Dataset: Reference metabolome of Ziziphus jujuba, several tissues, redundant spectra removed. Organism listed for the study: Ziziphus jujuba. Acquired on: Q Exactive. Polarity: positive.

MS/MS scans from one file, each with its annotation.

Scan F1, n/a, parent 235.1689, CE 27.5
strong (>30%): 177.127 [C12H17O+ loss of C3H6O]
medium (5-30%): 59.050 [C3H7O+] 81.070 [C6H9+] 86.097 93.070 [C7H9+] 107.049 [C7H7O+] 111.081 [C7H11O+] 235.168 [C15H23O2+ (precursor)]
weak (<5%): 57.071 69.034 79.055 91.055 95.086 97.065 [C6H9O+] 105.070 107.086 119.086 121.065 123.080 133.101 159.117 178.131
-> Level 4: C15H23O2+.

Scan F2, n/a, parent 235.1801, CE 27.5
strong (>30%): 86.097 [C5H12N+]
medium (5-30%): 235.180 [C14H23N2O+ (precursor)]
weak (<5%): 58.066
-> Ion C14H23N2O+, likely [M+H]+ of C14H22N2O; structure open.
Candidates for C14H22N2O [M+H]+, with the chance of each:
  3-(diethylamino)-N-(2-methylphenyl)propanamide, CCN(CC)CCC(=O)Nc1ccccc1C, p=0.05
  3-(diethylamino)-N-(4-methylphenyl)propanamide, CCN(CC)CCC(=O)Nc1ccc(C)cc1, p=0.04
  2-(diethylamino)-N-(2,4-dimethylphenyl)acetamide, CCN(CC)CC(=O)Nc1ccc(C)cc1C, p=0.04
  not listed, p=0.87

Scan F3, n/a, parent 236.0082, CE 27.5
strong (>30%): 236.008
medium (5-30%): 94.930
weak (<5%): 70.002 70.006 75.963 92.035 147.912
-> Unknown.

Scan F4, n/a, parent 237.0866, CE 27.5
strong (>30%): 146.060 [C9H8NO+ loss of C2H5NO3]
medium (5-30%): 74.024 [C2H4NO2+] 94.066 [C6H8N+] 118.065 [C8H8N+] 120.081 136.076 [C8H10NO+] 148.039 [C8H6NO2+ loss of C3H7NO2] 166.086 174.055 [C10H8NO2+ loss of CH5NO2] 191.083 192.065 [C10H10NO3+ loss of CH3NO] 202.050 [C11H8NO3+ loss of H2O + NH3] 219.174 220.060 [C11H10NO4+ loss of NH3] 237.090
weak (<5%): 69.070 70.066 [C4H8N+] 72.081 81.071 84.081 [C5H10N+] 91.055 [C7H7+] 93.071 99.008 [C4H3O3+] 103.054 120.045 [C7H6NO+] 128.049 130.065 [C9H8N+] 132.044 [C8H6NO+] 149.096 150.055 [C8H8NO2+ loss of C3H5NO2] 157.076 163.112 164.070 [C9H10NO2+ loss of C2H3NO2] 177.054 203.082
-> Formula C11H12N2O4, ion [M+H]+. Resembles Formylkynurenine (O=CNc1ccccc1C(=O)CC(N)C(=O)O) but not peak for peak; possibly an isomer.

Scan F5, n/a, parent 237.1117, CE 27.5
strong (>30%): 131.049 [C9H7O+] 148.052 [C9H8O2+•] 163.075 [C10H11O2+ loss of C3H6O2]
medium (5-30%): 57.034 [C3H5O+] 103.054 [C8H7+] 105.070 [C8H9+] 130.041 [C9H6O+•] 133.065 [C9H9O+] 161.060 [C10H9O2+ loss of C3H8O2] 162.067 [C10H10O2+•] 237.110 [C13H17O4+ (precursor)]
weak (<5%): 67.055 75.045 79.055 81.070 85.029 91.054 95.049 102.047 107.049 109.065 115.054 120.081 121.065 135.080 147.044 160.052 175.075 176.969 191.034 201.091 219.101 219.174
-> The ion is C13H17O4+.
